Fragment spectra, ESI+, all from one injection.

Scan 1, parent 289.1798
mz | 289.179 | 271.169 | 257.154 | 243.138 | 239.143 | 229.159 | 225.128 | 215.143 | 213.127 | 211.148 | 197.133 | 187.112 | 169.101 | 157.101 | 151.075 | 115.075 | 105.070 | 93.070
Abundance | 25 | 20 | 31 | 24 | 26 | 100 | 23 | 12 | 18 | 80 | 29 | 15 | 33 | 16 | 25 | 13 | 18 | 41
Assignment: Composition C18H25O3+; not identified further. RT 465 s.
Peak assignments: 93.070 C7H9+; 105.070 C8H9+; 115.075 C6H11O2+; 151.075 C9H11O2+; 157.101 C12H13+; 169.101 C13H13+; 187.112 C13H15O+; 197.133 C15H17+; 211.148 C16H19+; 213.127 C15H17O+; 215.143 C15H19O+; 225.128 C16H17O+; 229.159 C16H21O+; 239.143 C17H19O+; 243.138 C16H19O2+; 257.154 C17H21O2+; 271.169 C18H23O2+; 289.179 precursor

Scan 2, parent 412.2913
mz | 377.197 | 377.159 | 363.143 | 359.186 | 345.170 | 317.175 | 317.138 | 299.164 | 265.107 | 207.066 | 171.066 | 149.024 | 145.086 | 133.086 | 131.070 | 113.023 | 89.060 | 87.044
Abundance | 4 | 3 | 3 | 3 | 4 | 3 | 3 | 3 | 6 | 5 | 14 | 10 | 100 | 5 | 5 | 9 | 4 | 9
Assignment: Ion C19H42NO8+, likely [M+NH4]+ of C19H38O8; structure open. RT 466 s.
Peak assignments: 87.044 C4H7O2+; 89.060 C4H9O2+; 113.023 C5H5O3+; 131.070 C6H11O3+; 133.086 C6H13O3+; 145.086 C7H13O3+; 149.024 C8H5O3+; 171.066 C8H11O4+

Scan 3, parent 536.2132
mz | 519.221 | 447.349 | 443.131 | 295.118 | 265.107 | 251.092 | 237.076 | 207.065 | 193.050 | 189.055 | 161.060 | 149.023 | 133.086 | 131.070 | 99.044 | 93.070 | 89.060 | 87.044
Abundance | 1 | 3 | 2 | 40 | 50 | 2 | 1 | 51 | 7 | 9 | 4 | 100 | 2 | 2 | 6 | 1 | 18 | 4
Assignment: Ion C26H34NO11+, likely [M+NH4]+ of C26H30O11; structure open. RT 473 s.
Peak assignments: 89.060 C4H9O2+; 99.044 C5H7O2+; 149.023 C8H5O3+; 161.060 C10H9O2+; 189.055 C11H9O3+; 193.050 C10H9O4+; 207.065 C11H11O4+; 265.107 C14H17O5+; 295.118 C15H19O6+

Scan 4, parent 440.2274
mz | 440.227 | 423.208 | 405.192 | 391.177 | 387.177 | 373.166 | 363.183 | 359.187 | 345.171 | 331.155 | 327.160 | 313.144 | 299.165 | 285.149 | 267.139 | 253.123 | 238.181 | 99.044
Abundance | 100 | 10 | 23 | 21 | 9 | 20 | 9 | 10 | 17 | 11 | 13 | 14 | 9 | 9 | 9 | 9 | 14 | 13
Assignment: Composition C22H34NO8+; not identified further. RT 473 s.
Peak assignments: 99.044 C5H7O2+; 238.181 C14H24NO2+; 299.165 C19H23O3+; 313.144 C19H21O4+; 327.160 C20H23O4+; 331.155 C19H23O5+; 345.171 C20H25O5+; 373.166 C21H25O6+; 405.192 C22H29O7+; 440.227 precursor

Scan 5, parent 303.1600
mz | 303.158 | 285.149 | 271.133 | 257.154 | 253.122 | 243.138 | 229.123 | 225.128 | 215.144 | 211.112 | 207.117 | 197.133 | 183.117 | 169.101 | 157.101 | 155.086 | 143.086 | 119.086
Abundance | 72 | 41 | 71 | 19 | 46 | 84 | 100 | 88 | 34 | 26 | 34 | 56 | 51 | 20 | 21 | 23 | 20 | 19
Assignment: Composition C18H23O4+; not identified further. RT 478 s.
Peak assignments: 119.086 C9H11+; 143.086 C11H11+; 155.086 C12H11+; 157.101 C12H13+; 169.101 C13H13+; 183.117 C14H15+; 197.133 C15H17+; 207.117 C16H15+; 211.112 C15H15O+; 215.144 C15H19O+; 225.128 C16H17O+; 229.123 C15H17O2+; 243.138 C16H19O2+; 253.122 C17H17O2+; 257.154 C17H21O2+; 271.133 C17H19O3+; 285.149 C18H21O3+; 303.158 precursor

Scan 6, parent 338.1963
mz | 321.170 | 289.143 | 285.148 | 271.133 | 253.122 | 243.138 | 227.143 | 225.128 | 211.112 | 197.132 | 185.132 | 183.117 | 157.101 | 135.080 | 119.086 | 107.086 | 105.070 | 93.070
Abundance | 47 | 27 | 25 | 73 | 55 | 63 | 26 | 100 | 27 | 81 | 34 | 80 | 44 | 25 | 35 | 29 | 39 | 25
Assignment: Composition C18H28NO5+; not identified further. RT 479 s.
Peak assignments: 93.070 C7H9+; 105.070 C8H9+; 107.086 C8H11+; 119.086 C9H11+; 135.080 C9H11O+; 157.101 C12H13+; 183.117 C14H15+; 185.132 C14H17+; 197.132 C15H17+; 211.112 C15H15O+; 225.128 C16H17O+; 227.143 C16H19O+; 243.138 C16H19O2+; 253.122 C17H17O2+; 271.133 C17H19O3+; 285.148 C18H21O3+; 289.143 C17H21O4+; 321.170 C18H25O5+

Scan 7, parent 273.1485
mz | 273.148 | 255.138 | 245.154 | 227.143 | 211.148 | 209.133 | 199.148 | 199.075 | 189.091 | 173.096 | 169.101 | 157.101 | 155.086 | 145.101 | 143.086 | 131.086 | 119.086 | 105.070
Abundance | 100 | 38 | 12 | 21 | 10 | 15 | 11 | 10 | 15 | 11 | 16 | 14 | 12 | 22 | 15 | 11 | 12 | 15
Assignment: Level 3: related to the [M+H-H2O]+ ion of parthenolide, C=C1C(=O)OC2C1CCC(C)=CCCC1(C)OC21, with +C2H2O (+42.0106 Da). That gives C17H21O3+. The formula is firmer than the structure. RT 485 s.
Peak assignments: 105.070 C8H9+; 119.086 C9H11+; 131.086 C10H11+; 143.086 C11H11+; 145.101 C11H13+; 155.086 C12H11+; 157.101 C12H13+; 169.101 C13H13+; 173.096 C12H13O+; 189.091 C12H13O2+; 199.075 C13H11O2+; 227.143 C16H19O+; 245.154 C16H21O2+; 255.138 C17H19O2+; 273.148 precursor

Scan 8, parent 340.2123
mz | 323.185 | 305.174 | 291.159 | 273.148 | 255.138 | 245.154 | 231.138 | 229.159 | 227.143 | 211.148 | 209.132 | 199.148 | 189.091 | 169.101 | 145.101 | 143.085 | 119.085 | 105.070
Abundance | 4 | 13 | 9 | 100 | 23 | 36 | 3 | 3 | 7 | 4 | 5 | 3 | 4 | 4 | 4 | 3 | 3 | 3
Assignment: Composition C18H30NO5+; not identified further. RT 485 s.
Peak assignments: 145.101 C11H13+; 209.132 C16H17+; 227.143 C16H19O+; 245.154 C16H21O2+; 255.138 C17H19O2+; 273.148 C17H21O3+; 291.159 C17H23O4+; 305.174 C18H25O4+

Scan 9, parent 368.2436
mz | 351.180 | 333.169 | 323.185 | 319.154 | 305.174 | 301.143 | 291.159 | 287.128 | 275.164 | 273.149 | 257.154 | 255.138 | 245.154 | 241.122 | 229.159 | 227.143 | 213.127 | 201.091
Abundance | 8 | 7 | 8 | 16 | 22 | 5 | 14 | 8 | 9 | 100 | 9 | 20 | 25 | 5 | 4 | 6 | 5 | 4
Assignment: Ion C20H34NO5+, likely [M+NH4]+ of C20H30O5; structure open. RT 486 s.
Peak assignments: 201.091 C13H13O2+; 255.138 C17H19O2+; 257.154 C17H21O2+; 273.149 C17H21O3+; 275.164 C17H23O3+; 291.159 C17H23O4+; 305.174 C18H25O4+; 323.185 C18H27O5+

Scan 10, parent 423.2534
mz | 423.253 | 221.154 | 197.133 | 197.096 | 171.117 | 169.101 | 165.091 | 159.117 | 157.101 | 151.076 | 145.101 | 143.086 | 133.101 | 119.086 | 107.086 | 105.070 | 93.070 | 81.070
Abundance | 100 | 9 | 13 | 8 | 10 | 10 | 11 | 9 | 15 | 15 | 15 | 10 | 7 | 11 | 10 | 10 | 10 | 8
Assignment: Composition C27H35O4+; not identified further. RT 487 s.
Peak assignments: 81.070 C6H9+; 93.070 C7H9+; 105.070 C8H9+; 107.086 C8H11+; 119.086 C9H11+; 133.101 C10H13+; 143.086 C11H11+; 145.101 C11H13+; 151.076 C9H11O2+; 157.101 C12H13+; 159.117 C12H15+; 165.091 C10H13O2+; 169.101 C13H13+; 171.117 C13H15+; 197.096 C14H13O+; 197.133 C15H17+; 221.154 C14H21O2+; 423.253 precursor

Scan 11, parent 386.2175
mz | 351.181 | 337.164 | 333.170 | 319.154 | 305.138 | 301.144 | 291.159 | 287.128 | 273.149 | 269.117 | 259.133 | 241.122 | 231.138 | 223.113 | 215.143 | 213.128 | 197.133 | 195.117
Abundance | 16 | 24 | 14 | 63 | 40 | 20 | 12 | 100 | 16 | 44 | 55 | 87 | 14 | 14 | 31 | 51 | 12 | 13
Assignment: Ion C19H32NO7+, likely [M+NH4]+ of C19H28O7; structure open. RT 488 s.
Peak assignments: 195.117 C15H15+; 197.133 C15H17+; 223.113 C16H15O+; 241.122 C16H17O2+; 259.133 C16H19O3+; 269.117 C17H17O3+; 273.149 C17H21O3+; 287.128 C17H19O4+; 291.159 C17H23O4+; 301.144 C18H21O4+; 305.138 C17H21O5+; 319.154 C18H23O5+; 333.170 C19H25O5+; 337.164 C18H25O6+; 351.181 C19H27O6+

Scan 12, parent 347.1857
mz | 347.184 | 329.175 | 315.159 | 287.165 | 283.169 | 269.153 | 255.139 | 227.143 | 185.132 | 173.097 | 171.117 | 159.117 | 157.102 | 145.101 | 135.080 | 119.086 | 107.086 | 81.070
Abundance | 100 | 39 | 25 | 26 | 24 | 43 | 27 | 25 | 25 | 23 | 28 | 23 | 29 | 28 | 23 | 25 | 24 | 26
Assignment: Composition C20H27O5+; not identified further. RT 492 s.
Peak assignments: 81.070 C6H9+; 107.086 C8H11+; 119.086 C9H11+; 135.080 C9H11O+; 145.101 C11H13+; 157.102 C12H13+; 159.117 C12H15+; 171.117 C13H15+; 173.097 C12H13O+; 185.132 C14H17+; 227.143 C16H19O+; 269.153 C18H21O2+; 283.169 C19H23O2+; 287.165 C18H23O3+; 315.159 C19H23O4+; 329.175 C20H25O4+; 347.184 precursor

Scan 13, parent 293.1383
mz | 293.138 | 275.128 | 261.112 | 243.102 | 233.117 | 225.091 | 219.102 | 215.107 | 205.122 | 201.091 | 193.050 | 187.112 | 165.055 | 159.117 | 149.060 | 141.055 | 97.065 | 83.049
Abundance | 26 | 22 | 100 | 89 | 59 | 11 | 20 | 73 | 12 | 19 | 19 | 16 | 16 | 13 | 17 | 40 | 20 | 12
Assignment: Composition C16H21O5+; not identified further. RT 492 s.
Peak assignments: 83.049 C5H7O+; 97.065 C6H9O+; 141.055 C7H9O3+; 149.060 C9H9O2+; 159.117 C12H15+; 165.055 C9H9O3+; 187.112 C13H15O+; 193.050 C10H9O4+; 201.091 C13H13O2+; 205.122 C13H17O2+; 215.107 C14H15O2+; 219.102 C13H15O3+; 225.091 C15H13O2+; 233.117 C14H17O3+; 243.102 C15H15O3+; 261.112 C15H17O4+; 275.128 C16H19O4+; 293.138 precursor

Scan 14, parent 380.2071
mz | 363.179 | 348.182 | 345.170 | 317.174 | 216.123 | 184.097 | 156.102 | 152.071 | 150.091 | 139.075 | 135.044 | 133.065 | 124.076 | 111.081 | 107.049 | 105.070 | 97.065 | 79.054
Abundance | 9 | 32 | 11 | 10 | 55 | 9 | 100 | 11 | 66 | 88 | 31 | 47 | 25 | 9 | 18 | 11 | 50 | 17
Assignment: Composition C20H30NO6+; not identified further. RT 493 s.
Peak assignments: 79.054 C6H7+; 97.065 C6H9O+; 105.070 C8H9+; 107.049 C7H7O+; 111.081 C7H11O+; 124.076 C7H10NO+; 133.065 C9H9O+; 135.044 C8H7O2+; 139.075 C8H11O2+; 150.091 C9H12NO+; 152.071 C8H10NO2+; 156.102 C8H14NO2+; 184.097 C9H14NO3+; 216.123 C10H18NO4+; 317.174 C19H25O4+; 345.170 C20H25O5+; 348.182 C19H26NO5+

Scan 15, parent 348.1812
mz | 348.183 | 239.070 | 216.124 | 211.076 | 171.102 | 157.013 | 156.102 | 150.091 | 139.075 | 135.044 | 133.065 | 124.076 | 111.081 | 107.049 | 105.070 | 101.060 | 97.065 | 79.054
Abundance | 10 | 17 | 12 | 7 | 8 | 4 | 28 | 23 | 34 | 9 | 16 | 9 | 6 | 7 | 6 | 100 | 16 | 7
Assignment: Composition C19H26NO5+; not identified further. RT 494 s.
Peak assignments: 79.054 C6H7+; 97.065 C6H9O+; 101.060 C5H9O2+; 105.070 C8H9+; 107.049 C7H7O+; 111.081 C7H11O+; 124.076 C7H10NO+; 133.065 C9H9O+; 135.044 C8H7O2+; 139.075 C8H11O2+; 150.091 C9H12NO+; 156.102 C8H14NO2+; 157.013 C6H5O5+; 171.102 C9H15O3+; 216.124 C10H18NO4+; 348.183 precursor

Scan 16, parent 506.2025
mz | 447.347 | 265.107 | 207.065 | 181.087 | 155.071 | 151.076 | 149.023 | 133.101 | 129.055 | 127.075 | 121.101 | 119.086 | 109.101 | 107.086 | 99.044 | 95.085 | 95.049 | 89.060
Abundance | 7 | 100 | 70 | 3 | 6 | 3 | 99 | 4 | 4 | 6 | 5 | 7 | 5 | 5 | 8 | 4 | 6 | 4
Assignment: Ion C25H32NO10+, likely [M+NH4]+ of C25H28O10; structure open. Likely class: Carboxylic acids and derivatives. RT 498 s.
Peak assignments: 89.060 C4H9O2+; 95.049 C6H7O+; 95.085 C7H11+; 99.044 C5H7O2+; 107.086 C8H11+; 109.101 C8H13+; 119.086 C9H11+; 121.101 C9H13+; 127.075 C7H11O2+; 129.055 C6H9O3+; 149.023 C8H5O3+; 155.071 C8H11O3+; 207.065 C11H11O4+; 265.107 C14H17O5+
Candidates for C25H28O10 [M+NH4]+, with the chance of each: CC(O)COC(=O)c1ccc(C(=O)OCC(C)OC(=O)c2ccc(C(=O)OCC(C)O)cc2)cc1, p=0.06; CC(O)COC(=O)c1ccccc1C(=O)OCC(C)OC(=O)c1ccccc1C(=O)OCC(C)O (in silico), p=0.04; not listed, p=0.90

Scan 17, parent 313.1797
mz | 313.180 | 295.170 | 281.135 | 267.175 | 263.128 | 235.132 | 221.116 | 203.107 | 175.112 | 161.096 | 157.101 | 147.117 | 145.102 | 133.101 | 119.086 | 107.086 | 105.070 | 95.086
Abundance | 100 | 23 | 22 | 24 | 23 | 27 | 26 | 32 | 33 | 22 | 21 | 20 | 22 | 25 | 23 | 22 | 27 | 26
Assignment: Composition C20H25O3+; not identified further. RT 503 s.
Peak assignments: 95.086 C7H11+; 105.070 C8H9+; 107.086 C8H11+; 119.086 C9H11+; 133.101 C10H13+; 145.102 C11H13+; 147.117 C11H15+; 157.101 C12H13+; 161.096 C11H13O+; 175.112 C12H15O+; 203.107 C13H15O2+; 267.175 C19H23O+; 295.170 C20H23O2+; 313.180 precursor

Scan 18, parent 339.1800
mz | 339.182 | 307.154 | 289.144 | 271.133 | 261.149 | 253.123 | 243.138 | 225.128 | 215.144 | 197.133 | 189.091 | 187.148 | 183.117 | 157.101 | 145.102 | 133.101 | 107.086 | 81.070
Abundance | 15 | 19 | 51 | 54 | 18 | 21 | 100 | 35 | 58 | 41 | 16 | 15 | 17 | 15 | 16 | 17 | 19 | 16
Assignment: Composition C18H27O6+; not identified further. RT 507 s.
Peak assignments: 81.070 C6H9+; 107.086 C8H11+; 133.101 C10H13+; 145.102 C11H13+; 157.101 C12H13+; 183.117 C14H15+; 187.148 C14H19+; 189.091 C12H13O2+; 197.133 C15H17+; 215.144 C15H19O+; 225.128 C16H17O+; 243.138 C16H19O2+; 253.123 C17H17O2+; 261.149 C16H21O3+; 271.133 C17H19O3+; 289.144 C17H21O4+; 307.154 C17H23O5+; 339.182 precursor

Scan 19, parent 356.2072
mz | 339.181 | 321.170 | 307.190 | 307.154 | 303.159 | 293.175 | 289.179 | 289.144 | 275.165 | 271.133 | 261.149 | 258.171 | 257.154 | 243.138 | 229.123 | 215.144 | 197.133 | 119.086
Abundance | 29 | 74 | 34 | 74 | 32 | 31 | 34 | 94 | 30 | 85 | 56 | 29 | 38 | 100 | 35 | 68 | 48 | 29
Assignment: Ion C18H30NO6+, likely [M+NH4]+ of C18H26O6; structure open. RT 508 s.
Peak assignments: 119.086 C9H11+; 197.133 C15H17+; 215.144 C15H19O+; 229.123 C15H17O2+; 243.138 C16H19O2+; 257.154 C17H21O2+; 261.149 C16H21O3+; 271.133 C17H19O3+; 275.165 C17H23O3+; 289.144 C17H21O4+; 293.175 C17H25O4+; 303.159 C18H23O4+; 307.154 C17H23O5+; 321.170 C18H25O5+; 339.181 C18H27O6+

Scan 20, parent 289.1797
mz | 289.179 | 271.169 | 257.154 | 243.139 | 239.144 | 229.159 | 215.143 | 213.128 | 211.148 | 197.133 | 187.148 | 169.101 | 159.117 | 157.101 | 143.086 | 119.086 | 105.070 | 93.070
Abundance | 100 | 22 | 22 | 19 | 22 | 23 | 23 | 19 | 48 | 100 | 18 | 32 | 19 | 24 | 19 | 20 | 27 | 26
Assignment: Composition C18H25O3+; not identified further. RT 511 s.
Peak assignments: 93.070 C7H9+; 105.070 C8H9+; 119.086 C9H11+; 143.086 C11H11+; 157.101 C12H13+; 159.117 C12H15+; 169.101 C13H13+; 187.148 C14H19+; 197.133 C15H17+; 211.148 C16H19+; 213.128 C15H17O+; 215.143 C15H19O+; 229.159 C16H21O+; 239.144 C17H19O+; 243.139 C16H19O2+; 257.154 C17H21O2+; 271.169 C18H23O2+; 289.179 precursor

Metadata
Source given for the study: environmental samples
Acquired on: Q Exactive
Study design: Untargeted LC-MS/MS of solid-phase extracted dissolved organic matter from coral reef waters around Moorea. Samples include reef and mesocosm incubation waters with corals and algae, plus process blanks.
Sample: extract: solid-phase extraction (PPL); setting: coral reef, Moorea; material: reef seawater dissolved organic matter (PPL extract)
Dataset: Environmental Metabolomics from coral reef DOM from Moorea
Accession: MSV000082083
